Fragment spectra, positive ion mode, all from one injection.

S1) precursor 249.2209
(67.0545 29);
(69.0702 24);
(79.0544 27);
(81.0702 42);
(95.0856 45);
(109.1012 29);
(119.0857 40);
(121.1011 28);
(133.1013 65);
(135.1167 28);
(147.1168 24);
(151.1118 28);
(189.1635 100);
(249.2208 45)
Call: Ion formula C17H29O+; adduct and structure open. Confidence 1.00. Retention time: 396 s.
Assigned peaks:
  m/z 67.0545 C5H7+ (C12H22O lost)
  m/z 69.0702 C5H9+ (C12H20O lost)
  m/z 79.0544 C6H7+ (C11H22O lost)
  m/z 81.0702 C6H9+ (C11H20O lost)
  m/z 95.0856 C7H11+ (C10H18O lost)
  m/z 109.1012 C8H13+ (C9H16O lost)
  m/z 119.0857 C9H11+ (C8H18O lost)
  m/z 121.1011 C9H13+ (C8H16O lost)
  m/z 133.1013 C10H13+ (C7H16O lost)
  m/z 135.1167 C10H15+ (C7H14O lost)
  m/z 147.1168 C11H15+ (C6H14O lost)
  m/z 151.1118 C10H15O+ (C7H14 lost)
  m/z 189.1635 C14H21+ (C3H8O lost)
  m/z 249.2208 C17H29O+ (precursor)

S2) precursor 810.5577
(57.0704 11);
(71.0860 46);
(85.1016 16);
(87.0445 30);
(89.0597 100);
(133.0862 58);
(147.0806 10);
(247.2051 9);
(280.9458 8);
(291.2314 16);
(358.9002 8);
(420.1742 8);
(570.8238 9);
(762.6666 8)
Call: Ion C41H80NO14+, likely [M+NH4]+ of C41H76O14; structure open. Confidence 0.95. Retention time: 408 s.
Assigned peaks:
  m/z 57.0704 C4H9+
  m/z 71.0860 C5H11+
  m/z 85.1016 C6H13+
  m/z 87.0445 C4H7O2+
  m/z 89.0597 C4H9O2+
  m/z 133.0862 C6H13O3+
  m/z 147.0806 C10H11O+
  m/z 247.2051 C17H27O+
  m/z 291.2314 C19H31O2+
Chance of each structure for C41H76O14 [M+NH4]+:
  CCCCCCCCCc1ccc(OCCOCCOCCOCCOCCOCCOCCOCCOCCOCCOCCOCCOCCO)cc1 44%
  CCCCCC(C)(CC)c1ccc(OCCOCCOCCOCCOCCOCCOCCOCCOCCOCCOCCOCCOCCO)cc1 4%
  CCCCCCC(C)(C)c1ccc(OCCOCCOCCOCCOCCOCCOCCOCCOCCOCCOCCOCCOCCO)cc1 4%
  CCC(C)CCC(CC)c1ccc(OCCOCCOCCOCCOCCOCCOCCOCCOCCOCCOCCOCCOCCO)cc1 3%
  something else 45%

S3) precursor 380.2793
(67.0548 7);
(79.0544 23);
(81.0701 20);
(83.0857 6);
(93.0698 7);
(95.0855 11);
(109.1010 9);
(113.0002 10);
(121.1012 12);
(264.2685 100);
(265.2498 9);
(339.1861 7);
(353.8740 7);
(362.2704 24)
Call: Ion formula C22H38NO4+; adduct and structure open. Confidence 0.98. Retention time: 396 s.
Assigned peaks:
  m/z 67.0548 C5H7+
  m/z 79.0544 C6H7+
  m/z 81.0701 C6H9+
  m/z 83.0857 C6H11+
  m/z 93.0698 C7H9+
  m/z 95.0855 C7H11+
  m/z 109.1010 C8H13+
  m/z 121.1012 C9H13+
  m/z 264.2685 C18H34N+ (C4H4O4 lost)
  m/z 362.2704 C22H36NO3+ (H2O lost)

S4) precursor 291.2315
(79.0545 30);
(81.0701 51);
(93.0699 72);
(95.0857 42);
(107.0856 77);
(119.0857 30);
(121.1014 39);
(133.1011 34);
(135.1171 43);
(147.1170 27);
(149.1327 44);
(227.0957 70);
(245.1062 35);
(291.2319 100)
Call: Ion formula C19H31O2+; adduct and structure open. Likely class: Fatty Acyls. Confidence 1.00. Retention time: 395 s.
Assigned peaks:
  m/z 79.0545 C6H7+
  m/z 81.0701 C6H9+
  m/z 93.0699 C7H9+ (C12H22O2 lost)
  m/z 95.0857 C7H11+ (C12H20O2 lost)
  m/z 107.0856 C8H11+ (C11H20O2 lost)
  m/z 119.0857 C9H11+ (C10H20O2 lost)
  m/z 121.1014 C9H13+ (C10H18O2 lost)
  m/z 133.1011 C10H13+ (C9H18O2 lost)
  m/z 135.1171 C10H15+ (C9H16O2 lost)
  m/z 147.1170 C11H15+ (C8H16O2 lost)
  m/z 149.1327 C11H17+ (C8H14O2 lost)
  m/z 291.2319 C19H31O2+ (precursor)

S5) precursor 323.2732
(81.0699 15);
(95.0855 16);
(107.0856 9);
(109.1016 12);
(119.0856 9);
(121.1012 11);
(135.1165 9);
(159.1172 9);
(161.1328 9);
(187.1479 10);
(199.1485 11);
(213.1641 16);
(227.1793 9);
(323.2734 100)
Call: Ion formula C24H35+; adduct and structure open. Confidence 0.94. Retention time: 398 s.
Assigned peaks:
  m/z 81.0699 C6H9+
  m/z 95.0855 C7H11+
  m/z 107.0856 C8H11+
  m/z 109.1016 C8H13+
  m/z 119.0856 C9H11+
  m/z 121.1012 C9H13+
  m/z 135.1165 C10H15+ (C14H20 lost)
  m/z 159.1172 C12H15+ (C12H20 lost)
  m/z 161.1328 C12H17+ (C12H18 lost)
  m/z 187.1479 C14H19+ (C10H16 lost)
  m/z 199.1485 C15H19+ (C9H16 lost)
  m/z 213.1641 C16H21+ (C8H14 lost)
  m/z 227.1793 C17H23+ (C7H12 lost)
  m/z 323.2734 C24H35+ (precursor)

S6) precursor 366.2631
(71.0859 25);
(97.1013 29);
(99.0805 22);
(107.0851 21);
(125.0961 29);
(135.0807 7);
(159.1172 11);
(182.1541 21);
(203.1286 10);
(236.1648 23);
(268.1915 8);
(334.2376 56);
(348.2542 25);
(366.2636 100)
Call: Ion formula C21H36NO4+; adduct and structure open. Confidence 0.98. Retention time: 406 s.
Assigned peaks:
  m/z 71.0859 C5H11+
  m/z 97.1013 C7H13+
  m/z 99.0805 C6H11O+
  m/z 107.0851 C8H11+
  m/z 125.0961 C8H13O+
  m/z 135.0807 C9H11O+
  m/z 159.1172 C12H15+
  m/z 182.1541 C11H20NO+ (C10H16O3 lost)
  m/z 203.1286 C10H19O4+ (C11H17N lost)
  m/z 236.1648 C14H22NO2+ (C7H14O2 lost)
  m/z 268.1915 C15H26NO3+ (C6H10O lost)
  m/z 334.2376 C20H32NO3+ (CH4O lost)
  m/z 348.2542 C21H34NO3+ (H2O lost)
  m/z 366.2636 C21H36NO4+ (precursor)

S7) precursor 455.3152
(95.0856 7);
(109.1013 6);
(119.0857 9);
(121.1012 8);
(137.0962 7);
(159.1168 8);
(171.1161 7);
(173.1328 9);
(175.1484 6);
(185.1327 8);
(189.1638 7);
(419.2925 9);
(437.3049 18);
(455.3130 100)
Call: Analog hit: Asiatic Acid | CC1CCC2(C(=O)O)CCC3(C)C(=CCC4C5(C)CC(O)C(O)C(C)(CO)C5CCC43C)C2C1C | [M+H-H2O]+ | delta -16.0313 | -CH4. That gives C29H43O4+. The scaffold is a hypothesis. Retention time: 408 s.
Assigned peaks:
  m/z 95.0856 C7H11+
  m/z 109.1013 C8H13+
  m/z 119.0857 C9H11+
  m/z 121.1012 C9H13+
  m/z 159.1168 C12H15+
  m/z 171.1161 C13H15+
  m/z 173.1328 C13H17+
  m/z 175.1484 C13H19+
  m/z 185.1327 C14H17+
  m/z 189.1638 C14H21+
  m/z 419.2925 C29H39O2+ (2 H2O lost)
  m/z 437.3049 C29H41O3+ (H2O lost)
  m/z 455.3130 C29H43O4+ (precursor)

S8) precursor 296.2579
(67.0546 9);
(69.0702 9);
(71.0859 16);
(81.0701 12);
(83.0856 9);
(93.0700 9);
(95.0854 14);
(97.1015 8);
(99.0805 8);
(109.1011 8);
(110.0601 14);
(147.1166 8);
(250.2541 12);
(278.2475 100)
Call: Ion formula C18H34NO2+; adduct and structure open. Confidence 0.99. Retention time: 404 s.
Assigned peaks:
  m/z 67.0546 C5H7+
  m/z 69.0702 C5H9+
  m/z 71.0859 C5H11+
  m/z 81.0701 C6H9+
  m/z 83.0856 C6H11+
  m/z 93.0700 C7H9+
  m/z 95.0854 C7H11+
  m/z 97.1015 C7H13+ (C11H21NO2 lost)
  m/z 99.0805 C6H11O+ (C12H23NO lost)
  m/z 109.1011 C8H13+ (C10H21NO2 lost)
  m/z 110.0601 C6H8NO+ (C12H26O lost)
  m/z 147.1166 C11H15+ (C7H19NO2 lost)
  m/z 278.2475 C18H32NO+ (H2O lost)

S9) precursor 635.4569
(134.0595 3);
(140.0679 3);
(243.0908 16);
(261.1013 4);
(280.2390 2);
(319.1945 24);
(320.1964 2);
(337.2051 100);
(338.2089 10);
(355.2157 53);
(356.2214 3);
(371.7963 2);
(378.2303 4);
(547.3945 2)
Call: Unassigned. Retention time: 395 s.

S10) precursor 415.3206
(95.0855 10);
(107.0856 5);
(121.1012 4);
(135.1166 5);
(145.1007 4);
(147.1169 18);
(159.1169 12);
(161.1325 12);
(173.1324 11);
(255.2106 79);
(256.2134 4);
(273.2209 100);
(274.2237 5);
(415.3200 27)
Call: Ion formula C27H43O3+; adduct and structure open. Confidence 1.00. Retention time: 408 s.
Assigned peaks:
  m/z 95.0855 C7H11+
  m/z 107.0856 C8H11+
  m/z 121.1012 C9H13+
  m/z 135.1166 C10H15+
  m/z 145.1007 C11H13+
  m/z 147.1169 C11H15+
  m/z 159.1169 C12H15+
  m/z 161.1325 C12H17+
  m/z 173.1324 C13H17+
  m/z 255.2106 C19H27+ (C8H16O3 lost)
  m/z 273.2209 C19H29O+ (C8H14O2 lost)
  m/z 415.3200 C27H43O3+ (precursor)

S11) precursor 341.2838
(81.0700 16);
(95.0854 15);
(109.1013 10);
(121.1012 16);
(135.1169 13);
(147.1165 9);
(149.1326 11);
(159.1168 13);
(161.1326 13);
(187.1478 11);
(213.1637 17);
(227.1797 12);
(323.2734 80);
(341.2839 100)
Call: Ion formula C24H37O+; adduct and structure open. Likely class: Steroids and steroid derivatives. Confidence 1.00. Retention time: 398 s.
Assigned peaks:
  m/z 81.0700 C6H9+
  m/z 95.0854 C7H11+
  m/z 109.1013 C8H13+
  m/z 121.1012 C9H13+
  m/z 135.1169 C10H15+
  m/z 147.1165 C11H15+ (C13H22O lost)
  m/z 149.1326 C11H17+ (C13H20O lost)
  m/z 159.1168 C12H15+ (C12H22O lost)
  m/z 161.1326 C12H17+ (C12H20O lost)
  m/z 187.1478 C14H19+ (C10H18O lost)
  m/z 213.1637 C16H21+ (C8H16O lost)
  m/z 227.1797 C17H23+ (C7H14O lost)
  m/z 323.2734 C24H35+ (H2O lost)
  m/z 341.2839 C24H37O+ (precursor)
Chance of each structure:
  CC(CCC=O)C1CCC2C3CCC4CC(O)CCC4(C)C3=CCC12C as [M+H-H2O]+ 4%
  CC(=O)CCCC1CCC2C3CC=C4CC(O)CCC4(C)C3CCC12C as [M+H-H2O]+ 3%
  Lithocholic acid, CC(CCC(=O)O)C1CCC2C3CCC4CC(O)CCC4(C)C3CCC12C as [M+H-2H2O]+ 3%
  something else 90%

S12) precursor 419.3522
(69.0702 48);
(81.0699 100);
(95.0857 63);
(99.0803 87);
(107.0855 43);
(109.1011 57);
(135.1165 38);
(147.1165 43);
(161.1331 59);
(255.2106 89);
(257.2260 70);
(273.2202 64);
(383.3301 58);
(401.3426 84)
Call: Ion formula C27H47O3+; adduct and structure open. Likely class: Steroids and steroid derivatives. Confidence 1.00. Retention time: 403 s.
Assigned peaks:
  m/z 69.0702 C5H9+
  m/z 81.0699 C6H9+
  m/z 95.0857 C7H11+
  m/z 99.0803 C6H11O+
  m/z 107.0855 C8H11+
  m/z 109.1011 C8H13+
  m/z 135.1165 C10H15+
  m/z 147.1165 C11H15+
  m/z 161.1331 C12H17+
  m/z 257.2260 C19H29+ (C8H18O3 lost)
  m/z 273.2202 C19H29O+ (C8H18O2 lost)
  m/z 383.3301 C27H43O+ (2 H2O lost)
  m/z 401.3426 C27H45O2+ (H2O lost)

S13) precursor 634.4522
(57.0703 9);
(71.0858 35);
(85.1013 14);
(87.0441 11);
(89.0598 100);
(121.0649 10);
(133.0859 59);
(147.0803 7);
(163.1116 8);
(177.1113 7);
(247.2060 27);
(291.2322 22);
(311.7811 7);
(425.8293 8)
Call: C33H60O10, [M+NH4]+: Nonoxynol-9 or an isomer (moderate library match). CCCCCCCCCc1ccc(OCCOCCOCCOCCOCCOCCOCCOCCOCCO)cc1. Class: Benzenoids > Phenol ethers. Retention time: 409 s.
Assigned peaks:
  m/z 57.0703 C4H9+
  m/z 71.0858 C5H11+
  m/z 85.1013 C6H13+
  m/z 87.0441 C4H7O2+
  m/z 89.0598 C4H9O2+
  m/z 121.0649 C8H9O+
  m/z 133.0859 C6H13O3+
  m/z 147.0803 C10H11O+
  m/z 163.1116 C11H15O+
  m/z 177.1113 C8H17O4+
  m/z 247.2060 C17H27O+
  m/z 291.2322 C19H31O2+

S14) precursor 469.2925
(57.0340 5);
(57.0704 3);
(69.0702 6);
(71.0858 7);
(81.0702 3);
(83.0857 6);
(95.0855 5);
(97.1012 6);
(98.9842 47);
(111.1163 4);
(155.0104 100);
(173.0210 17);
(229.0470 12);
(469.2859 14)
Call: [M+H]+ of LPG O-16:1, C22H45O8P. Confidence 0.93. Retention time: 396 s.
Assigned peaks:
  m/z 57.0340 C3H5O+
  m/z 69.0702 C5H9+
  m/z 71.0858 C5H11+
  m/z 83.0857 C6H11+
  m/z 95.0855 C7H11+
  m/z 97.1012 C7H13+
  m/z 98.9842 H4O4P+
  m/z 111.1163 C8H15+
  m/z 155.0104 C3H8O5P+
  m/z 173.0210 C3H10O6P+
  m/z 229.0470 C6H14O7P+

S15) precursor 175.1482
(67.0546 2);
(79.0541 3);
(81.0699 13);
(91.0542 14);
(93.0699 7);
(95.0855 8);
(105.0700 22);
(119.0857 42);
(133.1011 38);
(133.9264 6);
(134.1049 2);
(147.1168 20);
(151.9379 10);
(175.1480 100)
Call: Ion formula C13H19+; adduct and structure open. Confidence 1.00. Retention time: 395 s.
Assigned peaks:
  m/z 67.0546 C5H7+ (C8H12 lost)
  m/z 79.0541 C6H7+ (C7H12 lost)
  m/z 81.0699 C6H9+ (C7H10 lost)
  m/z 91.0542 C7H7+ (C6H12 lost)
  m/z 93.0699 C7H9+ (C6H10 lost)
  m/z 95.0855 C7H11+ (C6H8 lost)
  m/z 105.0700 C8H9+ (C5H10 lost)
  m/z 119.0857 C9H11+ (C4H8 lost)
  m/z 133.1011 C10H13+ (C3H6 lost)
  m/z 147.1168 C11H15+ (C2H4 lost)
  m/z 175.1480 C13H19+ (precursor)

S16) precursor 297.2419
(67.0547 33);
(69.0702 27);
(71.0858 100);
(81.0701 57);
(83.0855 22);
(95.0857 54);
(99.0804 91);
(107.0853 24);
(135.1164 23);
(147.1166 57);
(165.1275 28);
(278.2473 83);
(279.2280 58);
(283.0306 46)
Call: Ion formula C18H33O3+; adduct and structure open. Confidence 1.00. Retention time: 404 s.
Assigned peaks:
  m/z 67.0547 C5H7+
  m/z 69.0702 C5H9+
  m/z 71.0858 C5H11+
  m/z 81.0701 C6H9+
  m/z 83.0855 C6H11+
  m/z 95.0857 C7H11+
  m/z 99.0804 C6H11O+ (C12H22O2 lost)
  m/z 107.0853 C8H11+ (C10H22O3 lost)
  m/z 135.1164 C10H15+ (C8H18O3 lost)
  m/z 147.1166 C11H15+ (C7H18O3 lost)
  m/z 165.1275 C11H17O+ (C7H16O2 lost)

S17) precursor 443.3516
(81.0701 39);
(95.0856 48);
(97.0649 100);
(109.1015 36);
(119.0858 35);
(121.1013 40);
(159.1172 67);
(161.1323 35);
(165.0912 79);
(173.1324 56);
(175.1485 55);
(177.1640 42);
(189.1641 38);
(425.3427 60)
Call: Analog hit: 22-Hydoxy-2-hopen-1-one | CC(C)(O)C1CCC2(C)C1CCC1(C)C2CCC2C3(C)C(=O)C=CC(C)(C)C3CCC21C | [M+H]+ | delta +1.9793 | +O -CH2. That gives C29H46O3 ([M+H]+). The link is tentative. Retention time: 405 s.
Assigned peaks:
  m/z 81.0701 C6H9+
  m/z 95.0856 C7H11+
  m/z 97.0649 C6H9O+
  m/z 109.1015 C8H13+
  m/z 119.0858 C9H11+
  m/z 121.1013 C9H13+
  m/z 159.1172 C12H15+
  m/z 161.1323 C12H17+
  m/z 173.1324 C13H17+
  m/z 175.1485 C13H19+
  m/z 177.1640 C13H21+
  m/z 189.1641 C14H21+
  m/z 425.3427 C29H45O2+ (H2O lost)

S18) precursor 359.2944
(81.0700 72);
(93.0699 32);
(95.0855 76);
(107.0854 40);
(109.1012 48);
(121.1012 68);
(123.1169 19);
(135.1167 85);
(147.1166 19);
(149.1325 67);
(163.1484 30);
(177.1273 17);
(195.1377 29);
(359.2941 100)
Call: [M+H-H2O]+ of Lithocholic acid (C24H40O3); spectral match. CC(CCC(=O)O)C1CCC2C3CCC4CC(O)CCC4(C)C3CCC12C. Compound class: Steroids and steroid derivatives. Retention time: 399 s.
Assigned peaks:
  m/z 81.0700 C6H9+
  m/z 93.0699 C7H9+
  m/z 95.0855 C7H11+
  m/z 107.0854 C8H11+
  m/z 109.1012 C8H13+
  m/z 121.1012 C9H13+
  m/z 123.1169 C9H15+
  m/z 135.1167 C10H15+
  m/z 147.1166 C11H15+
  m/z 149.1325 C11H17+
  m/z 163.1484 C12H19+ (C12H20O2 lost)
  m/z 177.1273 C12H17O+ (C12H22O lost)
  m/z 195.1377 C12H19O2+ (C12H20 lost)
  m/z 359.2941 C24H39O2+ (precursor)

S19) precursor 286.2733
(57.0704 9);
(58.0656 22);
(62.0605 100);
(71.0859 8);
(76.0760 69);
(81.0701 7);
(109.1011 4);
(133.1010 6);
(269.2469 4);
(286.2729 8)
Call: Lipid: NAE 15:0 (C17H35NO2, [M+H]+). Retention time: 405 s.
Assigned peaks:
  m/z 57.0704 C4H9+
  m/z 58.0656 C3H8N+
  m/z 62.0605 C2H8NO+
  m/z 71.0859 C5H11+
  m/z 76.0760 C3H10NO+
  m/z 81.0701 C6H9+
  m/z 133.1010 C10H13+ (C7H23NO2 lost)
  m/z 269.2469 C17H33O2+ (NH3 lost)
  m/z 286.2729 C17H36NO2+ (precursor)

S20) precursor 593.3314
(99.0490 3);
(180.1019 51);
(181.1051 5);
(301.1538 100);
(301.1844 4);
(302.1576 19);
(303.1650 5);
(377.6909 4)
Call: Ion C33H45N4O6+, likely [M+H]+ of C33H44N4O6; structure open. Confidence 0.99. Retention time: 399 s.
Assigned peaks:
  m/z 180.1019 C10H14NO2+
  m/z 301.1538 C17H21N2O3+
  m/z 303.1650 C12H23N4O5+
Chance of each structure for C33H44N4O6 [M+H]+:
  Urobilinogen, CCC1=C(C)C(Cc2[nH]c(Cc3[nH]c(CC4NC(=O)C(C)=C4CC)c(C)c3CCC(=O)O)c(CCC(=O)O)c2C)NC1=O 45%
  something else 55%

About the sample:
Sample origin: Mus musculus
Acquired on: Q Exactive
Run details: extract: methanol-water (1:1); method: C18 reverse phase, positive mode, Q Exactive; material: stool; latitude and longitude as deposited: 42.06 N, 87.67 W; treatment: MV; sleep: ad libitum; strain: C57BL/6N; time: pre sleep deprivation
Title: ONR Primary - Stool
Repository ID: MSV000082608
